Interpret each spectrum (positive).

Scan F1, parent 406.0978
179.0338	12	C9H7O4+
205.0130	5
207.0292	12	C10H7O5+
221.0444	4	C11H9O5+
223.0237	14	C10H7O6+
233.0078	6
235.0237	27
237.0390	14	C11H9O6+
239.0550	5	C11H11O6+
249.0389	5	C12H9O6+
251.0185	23
261.0030	16
265.0340	100	C12H9O7+
266.0366	7
267.0493	8	C12H11O7+
269.0287	11	C11H9O8+
279.0131	20	C12H7O8+
283.0442	6	C12H11O8+
293.0286	43	C13H9O8+
295.0442	12	C13H11O8+
299.0748	5	C13H15O8+
311.0389	72	C13H11O9+ (loss of C2H9NO3)
312.0425	4
321.0234	27	C14H9O9+ (loss of CH11NO3)
325.0559	5	C14H13O9+ (loss of CH7NO3)
327.0711	4	C14H15O9+ (loss of CH5NO3)
339.0348	52	C14H11O10+ (loss of CH9NO2)
371.0611	30	C15H15O11+ (loss of H2O + NH3)
Identity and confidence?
C15H20NO12+; most likely C15H16O12 as [M+NH4]+. No structure assigned. Retention time: 47 s.

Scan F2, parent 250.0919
75.0443	45	C3H7O2+
82.0289	21	C4H4NO+
84.9598	13
85.0285	35	C4H5O2+
98.0236	7	C4H4NO2+
99.0076	32	C4H3O3+
103.0389	18	C4H7O3+
110.0239	21	C5H4NO2+
113.0232	100	C5H5O3+
125.0231	44	C6H5O3+
126.0187	26	C5H4NO3+
127.0027	35	C5H3O4+
137.0456	16
139.0391	14	C7H7O3+
141.0180	17	C6H5O4+
142.0499	28	C6H8NO3+
145.0492	7	C6H9O4+
154.0135	12	C6H4NO4+ (loss of C3H12O3)
157.0497	19	C7H9O4+ (loss of C2H7NO3)
158.0446	15	C6H8NO4+ (loss of C3H8O3)
159.0287	7	C6H7O5+ (loss of C3H9NO2)
173.0448	39	C7H9O5+ (loss of C2H7NO2)
186.0400	31	C7H8NO5+ (loss of C2H8O2)
187.0236	17	C7H7O6+ (loss of C2H9NO)
201.0392	43	C8H9O6+ (loss of CH7NO)
231.1495	38
232.9268	22
233.0441	15
What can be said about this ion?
Ion formula C9H16NO7+; adduct and structure open. This ion alone may not settle the call. Retention time: 52 s.

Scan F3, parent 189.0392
56.9652	3
68.9974	29	C3HO2+
85.0285	4
101.0233	6	C4H5O3+ (loss of C3H4O3)
102.0549	1
115.0390	100	C5H7O3+ (loss of C2H2O3)
116.0423	3
118.0652	5
129.0183	14	C5H5O4+ (loss of C2H4O2)
129.0546	1
130.0497	1
143.0340	44	C6H7O4+ (loss of CH2O2)
144.0806	5
146.0602	21
147.0634	4
171.0292	6	C7H7O5+ (loss of H2O)
Best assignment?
C7H9O6+; most likely C7H8O6 as [M+H]+. No structure assigned. Retention time: 53 s.

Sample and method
Source given for the study: environmental samples
Instrument: Q Exactive
Preparation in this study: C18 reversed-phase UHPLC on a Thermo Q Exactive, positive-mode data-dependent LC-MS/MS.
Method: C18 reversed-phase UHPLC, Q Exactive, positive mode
Project: EMP 500 Metabolomics
Repository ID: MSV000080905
